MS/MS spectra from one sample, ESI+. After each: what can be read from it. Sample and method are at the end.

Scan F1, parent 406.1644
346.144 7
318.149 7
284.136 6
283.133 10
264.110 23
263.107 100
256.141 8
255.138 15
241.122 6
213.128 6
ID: Unassigned. Eluted at 644 s.

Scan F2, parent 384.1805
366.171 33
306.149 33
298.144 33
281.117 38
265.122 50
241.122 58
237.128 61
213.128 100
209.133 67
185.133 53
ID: Ion formula C22H26NO5+; adduct and structure open. (p = 1.00). Eluted at 651 s.
Peaks:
  185.133 C14H17+
  209.133 C16H17+
  213.128 C15H17O+
  237.128 C17H17O+
  241.122 C16H17O2+
  265.122 C18H17O2+
  298.144 C18H20NO3+ (C4H6O2 lost)
  306.149 C20H20NO2+ (C2H6O3 lost)
  366.171 C22H24NO4+ (H2O lost)

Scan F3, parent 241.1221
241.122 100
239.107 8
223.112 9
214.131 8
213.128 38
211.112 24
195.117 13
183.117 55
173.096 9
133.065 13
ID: Ion formula C16H17O2+; adduct and structure open. (p = 0.99). Eluted at 646 s.
Peaks:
  133.065 C9H9O+
  173.096 C12H13O+ (C4H4O lost)
  183.117 C14H15+ (C2H2O2 lost)
  195.117 C15H15+ (CH2O2 lost)
  211.112 C15H15O+ (CH2O lost)
  213.128 C15H17O+ (CO lost)
  223.112 C16H15O+ (H2O lost)
  241.122 C16H17O2+ (precursor)

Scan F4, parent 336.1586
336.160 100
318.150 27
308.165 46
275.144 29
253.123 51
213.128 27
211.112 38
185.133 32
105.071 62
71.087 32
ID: Ion formula C21H22NO3+; adduct and structure open. (p = 0.98). Eluted at 649 s.
Peaks:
  71.087 C5H11+
  105.071 C8H9+
  185.133 C14H17+
  211.112 C15H15O+
  213.128 C15H17O+
  253.123 C17H17O2+ (C4H5NO lost)
  275.144 C20H19O+ (CH3NO2 lost)
  308.165 C20H22NO2+ (CO lost)
  318.150 C21H20NO2+ (H2O lost)
  336.160 C21H22NO3+ (precursor)

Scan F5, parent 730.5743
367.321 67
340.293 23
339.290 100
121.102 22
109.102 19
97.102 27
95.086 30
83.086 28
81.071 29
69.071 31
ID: Ion formula C41H81NO7P+; adduct and structure open. (p = 1.00). Eluted at 651 s.
Peaks:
  69.071 C5H9+
  81.071 C6H9+
  83.086 C6H11+
  95.086 C7H11+
  97.102 C7H13+
  109.102 C8H13+
  121.102 C9H13+
  339.290 C21H39O3+
  367.321 C23H43O3+

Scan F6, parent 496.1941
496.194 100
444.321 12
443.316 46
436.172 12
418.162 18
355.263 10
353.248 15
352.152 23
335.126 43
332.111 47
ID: Likely formula C25H31NO8 ([M+Na]+, ion C25H31NNaO8+). (p = 0.97). Eluted at 651 s.
Peaks:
  332.111 C15H19NNaO6+
  335.126 C19H20NaO4+
  496.194 C25H31NNaO8+ (precursor)

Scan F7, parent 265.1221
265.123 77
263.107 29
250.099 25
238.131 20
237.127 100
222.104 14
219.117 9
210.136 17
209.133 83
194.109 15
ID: Ion formula C18H17O2+; adduct and structure open. (p = 0.98). Eluted at 644 s.
Peaks:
  194.109 C15H14+•
  209.133 C16H17+ (C2O2 lost)
  219.117 C17H15+ (CH2O2 lost)
  222.104 C16H14O+•
  237.127 C17H17O+ (CO lost)
  250.099 C17H14O2+•
  265.123 C18H17O2+ (precursor)

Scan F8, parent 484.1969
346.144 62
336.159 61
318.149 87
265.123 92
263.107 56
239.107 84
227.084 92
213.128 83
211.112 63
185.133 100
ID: Likely formula C26H29NO8 ([M+H]+, ion C26H30NO8+). (p = 0.91). Eluted at 658 s.
Peaks:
  185.133 C14H17+
  211.112 C15H15O+
  213.128 C15H17O+
  239.107 C16H15O2+
  263.107 C18H15O2+
  265.123 C18H17O2+
  318.149 C21H20NO2+
  336.159 C21H22NO3+
  346.144 C22H20NO3+

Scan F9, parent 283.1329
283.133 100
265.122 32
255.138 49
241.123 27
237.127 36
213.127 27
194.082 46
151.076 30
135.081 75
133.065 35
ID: Ion formula C18H19O3+; adduct and structure open. (p = 0.99). Eluted at 642 s.
Peaks:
  133.065 C9H9O+
  135.081 C9H11O+
  151.076 C9H11O2+
  213.127 C15H17O+ (C3H2O2 lost)
  237.127 C17H17O+ (CH2O2 lost)
  241.123 C16H17O2+ (C2H2O lost)
  255.138 C17H19O2+ (CO lost)
  283.133 C18H19O3+ (precursor)

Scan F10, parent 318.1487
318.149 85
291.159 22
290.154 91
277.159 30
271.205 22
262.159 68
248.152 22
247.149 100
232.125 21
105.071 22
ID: Ion formula C21H20NO2+; adduct and structure open. Another ion of the same compound would help confirm this. (p = 0.94). Eluted at 634 s.
Peaks:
  105.071 C8H9+
  232.125 C18H16+•
  247.149 C19H19+ (C2HNO2 lost)
  262.159 C19H20N+ (C2O2 lost)
  290.154 C20H20NO+ (CO lost)
  318.149 C21H20NO2+ (precursor)

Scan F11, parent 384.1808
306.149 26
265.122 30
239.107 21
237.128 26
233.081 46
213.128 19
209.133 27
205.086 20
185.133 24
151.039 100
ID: Ion formula C22H26NO5+; adduct and structure open. (p = 0.97). Eluted at 640 s.
Peaks:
  151.039 C8H7O3+
  185.133 C14H17+
  205.086 C12H13O3+
  209.133 C16H17+
  213.128 C15H17O+
  233.081 C13H13O4+
  237.128 C17H17O+
  239.107 C16H15O2+
  265.122 C18H17O2+
  306.149 C20H20NO2+ (C2H6O3 lost)

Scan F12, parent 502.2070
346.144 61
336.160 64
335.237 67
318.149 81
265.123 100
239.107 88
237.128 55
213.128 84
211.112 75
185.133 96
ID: Likely formula C26H31NO9 ([M+H]+, ion C26H32NO9+). (p = 0.94). Eluted at 634 s.
Peaks:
  185.133 C14H17+
  211.112 C15H15O+
  213.128 C15H17O+
  237.128 C17H17O+
  239.107 C16H15O2+
  265.123 C18H17O2+
  318.149 C21H20NO2+
  336.160 C21H22NO3+

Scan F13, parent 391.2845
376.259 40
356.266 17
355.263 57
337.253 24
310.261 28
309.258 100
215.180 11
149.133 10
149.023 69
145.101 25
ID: Formula C24H38O4, ion [M+H]+. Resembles 12-Ketolithocholic acid (C1CC2C(CC(=O)C3(C)C(C(C)CCC(=O)O)CCC23)C2(C)CCC(O)CC12) but not peak for peak; possibly an isomer. Eluted at 638 s.
Peaks:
  145.101 C11H13+
  149.023 C8H5O3+
  149.133 C11H17+
  215.180 C16H23+
  309.258 C23H33+ (CH6O4 lost)
  337.253 C24H33O+ (3 H2O lost)
  355.263 C24H35O2+ (2 H2O lost)

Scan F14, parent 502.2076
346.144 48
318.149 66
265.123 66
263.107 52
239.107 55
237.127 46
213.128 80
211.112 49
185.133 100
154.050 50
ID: Likely formula C26H31NO9 ([M+H]+, ion C26H32NO9+). (p = 0.94). Eluted at 655 s.
Peaks:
  154.050 C7H8NO3+
  185.133 C14H17+
  211.112 C15H15O+
  213.128 C15H17O+
  237.127 C17H17O+
  239.107 C16H15O2+
  263.107 C18H15O2+
  265.123 C18H17O2+
  318.149 C21H20NO2+

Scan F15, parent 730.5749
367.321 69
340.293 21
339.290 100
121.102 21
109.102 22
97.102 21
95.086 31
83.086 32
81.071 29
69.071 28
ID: Ion formula C41H81NO7P+; adduct and structure open. Likely class: Glycerophospholipids. (p = 1.00). Eluted at 640 s.
Peaks:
  69.071 C5H9+
  81.071 C6H9+
  83.086 C6H11+
  95.086 C7H11+
  97.102 C7H13+
  109.102 C8H13+
  121.102 C9H13+
  339.290 C21H39O3+
  367.321 C23H43O3+

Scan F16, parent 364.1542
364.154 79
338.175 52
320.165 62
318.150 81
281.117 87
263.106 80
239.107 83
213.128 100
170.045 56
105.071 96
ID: Ion formula C22H22NO4+; adduct and structure open. (p = 0.98). Eluted at 636 s.
Peaks:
  105.071 C8H9+
  170.045 C7H8NO4+
  213.128 C15H17O+
  239.107 C16H15O2+
  263.106 C18H15O2+
  281.117 C18H17O3+ (C4H5NO lost)
  318.150 C21H20NO2+ (CH2O2 lost)
  320.165 C21H22NO2+ (CO2 lost)
  364.154 C22H22NO4+ (precursor)

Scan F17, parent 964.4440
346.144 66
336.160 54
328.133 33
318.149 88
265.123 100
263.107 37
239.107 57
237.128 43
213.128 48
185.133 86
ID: Likely formula C25H31NO8 ([2M+NH4]+, ion C50H66N3O16+). Another ion of the same compound would help confirm this. (p = 0.90). Eluted at 661 s.
Peaks:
  185.133 C14H17+
  213.128 C15H17O+
  237.128 C17H17O+
  239.107 C16H15O2+
  263.107 C18H15O2+
  265.123 C18H17O2+
  318.149 C21H20NO2+
  328.133 C19H20O5+•
  336.160 C21H22NO3+
  346.144 C22H20NO3+

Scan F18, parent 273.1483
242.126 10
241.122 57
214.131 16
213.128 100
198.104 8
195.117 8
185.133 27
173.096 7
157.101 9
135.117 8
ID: Ion formula C17H21O3+; adduct and structure open. Possibly formed in the source. (p = 0.99). Eluted at 647 s.
Peaks:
  135.117 C10H15+
  157.101 C12H13+
  173.096 C12H13O+
  185.133 C14H17+ (C3H4O3 lost)
  195.117 C15H15+ (C2H6O3 lost)
  213.128 C15H17O+ (C2H4O2 lost)
  241.122 C16H17O2+ (CH4O lost)

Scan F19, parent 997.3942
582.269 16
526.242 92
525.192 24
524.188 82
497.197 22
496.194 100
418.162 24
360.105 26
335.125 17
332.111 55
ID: Not annotated. Eluted at 637 s.

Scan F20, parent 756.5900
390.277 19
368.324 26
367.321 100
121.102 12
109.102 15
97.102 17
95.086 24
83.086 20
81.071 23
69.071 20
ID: Likely formula C43H82NO7P ([M+H]+, ion C43H83NO7P+). (p = 0.98). Eluted at 650 s.
Peaks:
  69.071 C5H9+
  81.071 C6H9+
  83.086 C6H11+
  95.086 C7H11+
  97.102 C7H13+
  109.102 C8H13+
  121.102 C9H13+
  367.321 C23H43O3+
  390.277 C20H41NO4P+

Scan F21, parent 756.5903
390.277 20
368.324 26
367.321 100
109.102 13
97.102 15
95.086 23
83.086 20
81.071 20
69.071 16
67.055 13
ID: Likely formula C43H82NO7P ([M+H]+, ion C43H83NO7P+). (p = 0.98). Eluted at 639 s.
Peaks:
  67.055 C5H7+
  69.071 C5H9+
  81.071 C6H9+
  83.086 C6H11+
  95.086 C7H11+
  97.102 C7H13+
  109.102 C8H13+
  367.321 C23H43O3+
  390.277 C20H41NO4P+

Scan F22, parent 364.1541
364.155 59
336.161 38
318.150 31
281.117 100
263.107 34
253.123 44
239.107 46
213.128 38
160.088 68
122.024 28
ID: Ion formula C22H22NO4+; adduct and structure open. (p = 0.98). Eluted at 647 s.
Peaks:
  122.024 C6H4NO2+
  160.088 C11H12O+•
  213.128 C15H17O+
  239.107 C16H15O2+
  253.123 C17H17O2+
  263.107 C18H15O2+
  281.117 C18H17O3+ (C4H5NO lost)
  318.150 C21H20NO2+ (CH2O2 lost)
  336.161 C21H22NO3+ (CO lost)
  364.155 C22H22NO4+ (precursor)

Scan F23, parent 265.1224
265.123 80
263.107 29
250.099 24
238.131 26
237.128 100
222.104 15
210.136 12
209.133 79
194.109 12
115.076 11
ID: Ion formula C18H17O2+; adduct and structure open. (p = 0.98). Eluted at 654 s.
Peaks:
  115.076 C6H11O2+
  194.109 C15H14+•
  209.133 C16H17+ (C2O2 lost)
  222.104 C16H14O+•
  237.128 C17H17O+ (CO lost)
  250.099 C17H14O2+•
  265.123 C18H17O2+ (precursor)

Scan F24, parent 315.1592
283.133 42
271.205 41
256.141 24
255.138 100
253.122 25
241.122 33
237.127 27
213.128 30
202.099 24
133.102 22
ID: Ion formula C19H23O4+; adduct and structure open. (p = 1.00). Eluted at 642 s.
Peaks:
  133.102 C10H13+
  202.099 C13H14O2+•
  213.128 C15H17O+
  237.127 C17H17O+ (C2H6O3 lost)
  241.122 C16H17O2+ (C3H6O2 lost)
  253.122 C17H17O2+ (C2H6O2 lost)
  255.138 C17H19O2+ (C2H4O2 lost)
  283.133 C18H19O3+ (CH4O lost)

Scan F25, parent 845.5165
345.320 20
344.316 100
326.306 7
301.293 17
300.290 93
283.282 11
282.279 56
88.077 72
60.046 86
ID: Unassigned. Eluted at 657 s.

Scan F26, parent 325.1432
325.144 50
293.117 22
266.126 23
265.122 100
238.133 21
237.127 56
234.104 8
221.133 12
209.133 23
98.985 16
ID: Tentative composition C20H21O4+. (p = 0.79). Eluted at 645 s.
Peaks:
  209.133 C16H17+
  221.133 C17H17+
  237.127 C17H17O+ (C3H4O3 lost)
  265.122 C18H17O2+ (C2H4O2 lost)
  293.117 C19H17O3+ (CH4O lost)
  325.144 C20H21O4+ (precursor)

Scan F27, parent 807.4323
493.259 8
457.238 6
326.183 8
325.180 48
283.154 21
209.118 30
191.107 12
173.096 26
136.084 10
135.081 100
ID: Unassigned. Eluted at 641 s.

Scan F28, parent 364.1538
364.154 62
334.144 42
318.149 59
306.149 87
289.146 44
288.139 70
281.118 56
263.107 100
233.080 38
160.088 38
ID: Ion formula C22H22NO4+; adduct and structure open. (p = 0.99). Eluted at 657 s.
Peaks:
  160.088 C11H12O+•
  263.107 C18H15O2+
  281.118 C18H17O3+ (C4H5NO lost)
  288.139 C20H18NO+ (C2H4O3 lost)
  289.146 C20H19NO+•
  306.149 C20H20NO2+ (C2H2O2 lost)
  318.149 C21H20NO2+ (CH2O2 lost)
  334.144 C21H20NO3+ (CH2O lost)
  364.154 C22H22NO4+ (precursor)

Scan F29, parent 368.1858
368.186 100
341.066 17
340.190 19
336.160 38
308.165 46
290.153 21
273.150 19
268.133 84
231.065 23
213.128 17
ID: Tentative composition C22H26NO4+. (p = 0.89). Eluted at 645 s.
Peaks:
  213.128 C15H17O+
  231.065 C13H11O4+
  268.133 C17H18NO2+
  273.150 C17H21O3+ (C5H5NO lost)
  290.153 C17H22O4+•
  308.165 C20H22NO2+ (C2H4O2 lost)
  336.160 C21H22NO3+ (CH4O lost)
  368.186 C22H26NO4+ (precursor)

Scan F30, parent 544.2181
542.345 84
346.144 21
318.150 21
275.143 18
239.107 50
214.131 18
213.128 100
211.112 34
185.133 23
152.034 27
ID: Likely formula C28H33NO10 ([M+H]+, ion C28H34NO10+). (p = 0.95). Eluted at 653 s.
Peaks:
  152.034 C7H6NO3+
  185.133 C14H17+
  211.112 C15H15O+
  213.128 C15H17O+
  239.107 C16H15O2+
  318.150 C21H20NO2+
  346.144 C22H20NO3+

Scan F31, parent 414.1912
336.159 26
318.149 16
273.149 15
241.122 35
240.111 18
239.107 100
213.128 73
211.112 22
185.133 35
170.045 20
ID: Likely formula C23H27NO6 ([M+H]+, ion C23H28NO6+). (p = 0.95). Eluted at 643 s.
Peaks:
  170.045 C7H8NO4+
  185.133 C14H17+
  211.112 C15H15O+
  213.128 C15H17O+
  239.107 C16H15O2+
  241.122 C16H17O2+
  273.149 C17H21O3+
  318.149 C21H20NO2+ (C2H8O4 lost)
  336.159 C21H22NO3+ (C2H6O3 lost)

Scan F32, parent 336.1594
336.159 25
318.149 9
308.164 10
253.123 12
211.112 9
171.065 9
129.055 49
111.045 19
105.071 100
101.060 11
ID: Ion formula C21H22NO3+; adduct and structure open. (p = 0.98). Eluted at 638 s.
Peaks:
  101.060 C5H9O2+
  105.071 C8H9+
  111.045 C6H7O2+
  129.055 C6H9O3+
  211.112 C15H15O+
  253.123 C17H17O2+ (C4H5NO lost)
  308.164 C20H22NO2+ (CO lost)
  318.149 C21H20NO2+ (H2O lost)
  336.159 C21H22NO3+ (precursor)

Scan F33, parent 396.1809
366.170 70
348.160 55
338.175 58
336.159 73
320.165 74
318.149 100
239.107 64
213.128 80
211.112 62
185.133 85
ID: Ion formula C23H26NO5+; adduct and structure open. (p = 0.97). Eluted at 637 s.
Peaks:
  185.133 C14H17+
  211.112 C15H15O+
  213.128 C15H17O+
  239.107 C16H15O2+
  318.149 C21H20NO2+ (C2H6O3 lost)
  320.165 C21H22NO2+ (C2H4O3 lost)
  336.159 C21H22NO3+ (C2H4O2 lost)
  338.175 C21H24NO3+ (C2H2O2 lost)
  348.160 C22H22NO3+ (CH4O2 lost)
  366.170 C22H24NO4+ (CH2O lost)

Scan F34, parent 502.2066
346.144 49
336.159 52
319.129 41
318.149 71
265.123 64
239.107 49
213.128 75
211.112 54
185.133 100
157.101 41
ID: Likely formula C26H31NO9 ([M+H]+, ion C26H32NO9+). (p = 0.94). Eluted at 644 s.
Peaks:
  157.101 C12H13+
  185.133 C14H17+
  211.112 C15H15O+
  213.128 C15H17O+
  239.107 C16H15O2+
  265.123 C18H17O2+
  318.149 C21H20NO2+
  319.129 C13H21NO8+•
  336.159 C21H22NO3+
  346.144 C19H22O6+•

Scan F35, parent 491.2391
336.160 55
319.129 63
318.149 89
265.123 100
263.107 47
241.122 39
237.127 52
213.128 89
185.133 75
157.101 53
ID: Likely formula C25H31NO8 ([M+NH4]+, ion C25H35N2O8+). (p = 0.95). Eluted at 641 s.
Ranked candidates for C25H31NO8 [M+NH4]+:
  CC=C(C=C(C)C=C(C)C=CC=C(C)C(=O)C12OC1C(O)(CCOC(C)=O)NC2=O)C(=O)OC (in silico) (0.12)
  not listed (0.88)
Peaks:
  157.101 C12H13+
  185.133 C14H17+
  213.128 C15H17O+
  237.127 C17H17O+
  241.122 C16H17O2+
  263.107 C18H15O2+
  265.123 C18H17O2+
  319.129 C16H19N2O5+

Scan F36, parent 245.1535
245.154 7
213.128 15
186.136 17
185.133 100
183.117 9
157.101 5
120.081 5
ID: Ion formula C16H21O2+; adduct and structure open. (p = 1.00). Eluted at 645 s.
Peaks:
  157.101 C12H13+ (C4H8O2 lost)
  183.117 C14H15+ (C2H6O2 lost)
  185.133 C14H17+ (C2H4O2 lost)
  213.128 C15H17O+ (CH4O lost)
  245.154 C16H21O2+ (precursor)

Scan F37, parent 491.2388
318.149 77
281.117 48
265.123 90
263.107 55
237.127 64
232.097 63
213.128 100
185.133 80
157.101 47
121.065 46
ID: Likely formula C25H31NO8 ([M+NH4]+, ion C25H35N2O8+). (p = 0.94). Eluted at 652 s.
Ranked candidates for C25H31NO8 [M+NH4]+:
  CC=C(C=C(C)C=C(C)C=CC=C(C)C(=O)C12OC1C(O)(CCOC(C)=O)NC2=O)C(=O)OC (in silico) (0.12)
  not listed (0.88)
Peaks:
  121.065 C8H9O+
  157.101 C12H13+
  185.133 C14H17+
  213.128 C15H17O+
  232.097 C13H14NO3+
  237.127 C17H17O+
  263.107 C18H15O2+
  265.123 C18H17O2+

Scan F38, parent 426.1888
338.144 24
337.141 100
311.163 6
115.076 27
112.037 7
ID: Likely formula C22H29NO6 ([M+Na]+, ion C22H29NNaO6+). (p = 0.96). Eluted at 642 s.
Peaks:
  112.037 C3H7NNaO2+
  115.076 C6H11O2+
  311.163 C18H24NaO3+
  337.141 C19H22NaO4+ (C3H7NO2 lost)

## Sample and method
Organism: Fusarium fujikuroi
Instrument: Q Exactive
This injection: treatment: conditioned medium of R. solanacearum ΔrmyA mutant (no ralsolamycin); material: culture extract; medium: low-nitrogen ICI medium (6 mM NH4NO3)
Title: Fusarium
